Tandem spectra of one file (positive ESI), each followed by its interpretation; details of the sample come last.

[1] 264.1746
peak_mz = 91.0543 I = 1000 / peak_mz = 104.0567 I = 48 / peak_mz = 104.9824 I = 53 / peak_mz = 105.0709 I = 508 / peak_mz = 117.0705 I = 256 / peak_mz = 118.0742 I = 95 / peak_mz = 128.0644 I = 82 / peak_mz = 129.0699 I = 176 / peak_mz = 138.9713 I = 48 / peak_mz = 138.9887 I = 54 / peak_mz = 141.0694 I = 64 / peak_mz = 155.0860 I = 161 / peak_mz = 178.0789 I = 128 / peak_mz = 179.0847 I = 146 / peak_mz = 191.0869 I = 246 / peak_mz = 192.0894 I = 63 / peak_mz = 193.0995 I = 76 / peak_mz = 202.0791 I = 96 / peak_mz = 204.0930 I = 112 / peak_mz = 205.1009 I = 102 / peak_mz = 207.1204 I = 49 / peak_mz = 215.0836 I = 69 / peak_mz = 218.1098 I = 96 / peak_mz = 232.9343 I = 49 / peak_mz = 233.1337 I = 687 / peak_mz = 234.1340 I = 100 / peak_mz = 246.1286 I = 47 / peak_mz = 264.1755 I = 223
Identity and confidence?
Ion formula C19H22N+; adduct and structure open. Class: Dibenzocycloheptenes. Estimated probability 1.00. Elutes at 11.5 min.
Annotated peaks: 91.0543 C7H7+ | 105.0709 C8H9+ | 117.0705 C9H9+ | 129.0699 C10H9+ | 141.0694 C11H9+ | 155.0860 C12H11+ | 178.0789 C14H10+• | 204.0930 C16H12+• | 205.1009 C16H13+ (C3H9N lost) | 233.1337 C18H17+ (CH5N lost) | 264.1755 C19H22N+ precursor

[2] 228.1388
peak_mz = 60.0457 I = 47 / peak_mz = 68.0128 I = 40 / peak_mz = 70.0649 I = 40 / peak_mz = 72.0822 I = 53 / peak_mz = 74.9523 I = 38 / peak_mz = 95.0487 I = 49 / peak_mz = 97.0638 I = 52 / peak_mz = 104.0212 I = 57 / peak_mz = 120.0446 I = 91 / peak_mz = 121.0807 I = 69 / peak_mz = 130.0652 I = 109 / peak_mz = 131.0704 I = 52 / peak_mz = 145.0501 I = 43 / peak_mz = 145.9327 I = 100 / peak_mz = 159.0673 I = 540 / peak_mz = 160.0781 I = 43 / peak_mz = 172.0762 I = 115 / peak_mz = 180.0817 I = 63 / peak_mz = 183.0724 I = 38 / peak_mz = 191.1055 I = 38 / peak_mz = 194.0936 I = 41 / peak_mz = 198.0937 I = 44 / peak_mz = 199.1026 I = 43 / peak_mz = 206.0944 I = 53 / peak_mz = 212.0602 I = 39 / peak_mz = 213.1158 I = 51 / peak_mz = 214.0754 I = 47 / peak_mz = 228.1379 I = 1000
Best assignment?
Likely formula C15H17NO ([M+H]+, ion C15H18NO+). Class: Quinolines and derivatives. Estimated probability 0.96. Elutes at 11.4 min.
Chance of each structure for C15H17NO [M+H]+: 2-[(E)-3-methylpent-2-enyl]-1H-quinolin-4-one, CCC(C)=CCc1cc(=O)c2ccccc2[nH]1 (0.38) | CC=C1C2C=C(C)CC1c1ccc(=O)[nH]c1C2 (0.04) | 2,2-dimethyl-1,3,4,10-tetrahydroacridin-9-one, CC1(C)CCc2[nH]c3ccccc3c(=O)c2C1 (0.03) | none of these (0.55)
Annotated peaks: 68.0128 C3H2NO+ | 70.0649 C4H8N+ | 95.0487 C6H7O+ | 120.0446 C7H6NO+ | 130.0652 C9H8N+ (C6H10O lost) | 159.0673 C10H9NO+• | 172.0762 C11H10NO+ (C4H8 lost) | 180.0817 C13H10N+ (C2H8O lost) | 228.1379 C15H18NO+ precursor

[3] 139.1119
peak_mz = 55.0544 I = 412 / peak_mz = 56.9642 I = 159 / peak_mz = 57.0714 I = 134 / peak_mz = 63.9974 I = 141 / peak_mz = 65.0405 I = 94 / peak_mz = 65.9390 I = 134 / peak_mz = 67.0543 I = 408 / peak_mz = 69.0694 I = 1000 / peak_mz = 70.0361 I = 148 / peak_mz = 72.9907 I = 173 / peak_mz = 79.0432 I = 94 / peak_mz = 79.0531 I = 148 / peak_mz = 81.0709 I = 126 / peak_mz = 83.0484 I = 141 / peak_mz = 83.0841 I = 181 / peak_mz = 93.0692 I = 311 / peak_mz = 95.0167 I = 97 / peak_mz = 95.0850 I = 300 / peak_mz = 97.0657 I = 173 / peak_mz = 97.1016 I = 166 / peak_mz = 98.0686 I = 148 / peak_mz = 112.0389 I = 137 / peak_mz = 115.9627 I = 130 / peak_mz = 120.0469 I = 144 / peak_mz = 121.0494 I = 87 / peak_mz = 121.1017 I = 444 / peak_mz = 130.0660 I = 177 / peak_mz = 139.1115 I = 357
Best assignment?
Ion formula C9H15O+; adduct and structure open. Estimated probability 1.00. Elutes at 11.1 min.
Chance of each structure for C9H14O [M+H]+: CC(=O)C1CC=C(C)CC1 (0.25) | none of these (0.75)
Annotated peaks: 55.0544 C4H7+ (C5H8O lost) | 67.0543 C5H7+ (C4H8O lost) | 69.0694 C5H9+ (C4H6O lost) | 81.0709 C6H9+ (C3H6O lost) | 83.0484 C5H7O+ (C4H8 lost) | 93.0692 C7H9+ (C2H6O lost) | 95.0850 C7H11+ (C2H4O lost) | 97.0657 C6H9O+ (C3H6 lost) | 97.1016 C7H13+ (C2H2O lost) | 121.1017 C9H13+ (H2O lost) | 139.1115 C9H15O+ precursor

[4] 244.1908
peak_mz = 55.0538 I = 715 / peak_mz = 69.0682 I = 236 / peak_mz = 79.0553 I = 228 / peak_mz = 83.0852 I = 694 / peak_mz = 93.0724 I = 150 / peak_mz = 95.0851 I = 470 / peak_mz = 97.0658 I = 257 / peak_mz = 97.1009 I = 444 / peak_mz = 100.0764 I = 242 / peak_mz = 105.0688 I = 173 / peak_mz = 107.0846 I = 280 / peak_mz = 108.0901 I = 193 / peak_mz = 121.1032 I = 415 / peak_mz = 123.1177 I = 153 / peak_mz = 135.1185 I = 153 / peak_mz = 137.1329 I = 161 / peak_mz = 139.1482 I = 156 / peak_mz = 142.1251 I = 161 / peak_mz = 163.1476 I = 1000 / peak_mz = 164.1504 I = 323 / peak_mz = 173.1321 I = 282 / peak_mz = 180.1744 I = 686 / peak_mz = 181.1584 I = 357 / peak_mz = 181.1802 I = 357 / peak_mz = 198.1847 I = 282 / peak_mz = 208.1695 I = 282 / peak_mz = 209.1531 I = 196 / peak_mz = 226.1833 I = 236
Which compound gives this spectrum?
Likely formula C13H25NO3 ([M+H]+, ion C13H26NO3+). Class: Fatty Acyls. Estimated probability 0.95. Elutes at 11.7 min.
Chance of each structure for C13H25NO3 [M+H]+: 13-amino-13-oxotridecanoic acid, NC(=O)CCCCCCCCCCCC(=O)O (in silico) (0.19) | none of these (0.81)
Annotated peaks: 55.0538 C4H7+ | 79.0553 C6H7+ | 83.0852 C6H11+ | 95.0851 C7H11+ | 97.0658 C6H9O+ | 97.1009 C7H13+ | 100.0764 C5H10NO+ | 123.1177 C9H15+ | 137.1329 C10H17+ | 139.1482 C10H19+ | 163.1476 C12H19+ (CH7NO3 lost) | 173.1321 C13H17+ (H9NO3 lost) | 180.1744 C12H22N+ (CH2O2 + H2O lost) | 181.1584 C12H21O+ (CH5NO2 lost) | 198.1847 C12H24NO+ (CH2O2 lost) | 208.1695 C13H22NO+ (2 H2O lost) | 209.1531 C13H21O2+ (H2O + NH3 lost)

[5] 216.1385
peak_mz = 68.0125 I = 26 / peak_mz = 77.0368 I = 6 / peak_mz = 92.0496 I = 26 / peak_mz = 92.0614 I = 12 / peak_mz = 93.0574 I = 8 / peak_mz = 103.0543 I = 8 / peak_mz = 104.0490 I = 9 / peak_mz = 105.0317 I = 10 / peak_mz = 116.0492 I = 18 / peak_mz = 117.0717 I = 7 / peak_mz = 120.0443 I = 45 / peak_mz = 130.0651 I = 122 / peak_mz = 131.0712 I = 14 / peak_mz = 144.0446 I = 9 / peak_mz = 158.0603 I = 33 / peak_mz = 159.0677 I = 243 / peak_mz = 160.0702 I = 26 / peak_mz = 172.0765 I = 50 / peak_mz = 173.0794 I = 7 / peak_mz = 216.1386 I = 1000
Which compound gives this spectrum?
Likely formula C14H17NO ([M+H]+, ion C14H18NO+). Class: Quinolines and derivatives. Estimated probability 0.99. Elutes at 11.0 min.
Chance of each structure for C14H17NO [M+H]+: Pseudane V, CCCCCc1cc(=O)c2ccccc2[nH]1 (0.30) | 2-isopentylquinoline-4-one, CC(C)CCc1cc(=O)c2ccccc2[nH]1 (0.14) | CCC(C)Cc1cc(=O)c2ccccc2[nH]1 (in silico) (0.03) | none of these (0.53)
Annotated peaks: 68.0125 C3H2NO+ | 92.0496 C6H6N+ | 116.0492 C8H6N+ | 120.0443 C7H6NO+ (C7H12 lost) | 130.0651 C9H8N+ (C5H10O lost) | 158.0603 C10H8NO+ (C4H10 lost) | 159.0677 C10H9NO+• | 172.0765 C11H10NO+ (C3H8 lost) | 216.1386 C14H18NO+ precursor

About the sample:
Organism: Pseudomonas aeruginosa
MS platform: timsTOF Pro
Material: bacterial cell pellet
Method: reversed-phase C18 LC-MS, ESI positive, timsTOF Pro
Medium: LB medium
Extract: methanol
Time: grown to OD600 about 2
Strain: isolate CH4528
Project: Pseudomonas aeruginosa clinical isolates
Tags: Pseudomonas aeruginosa
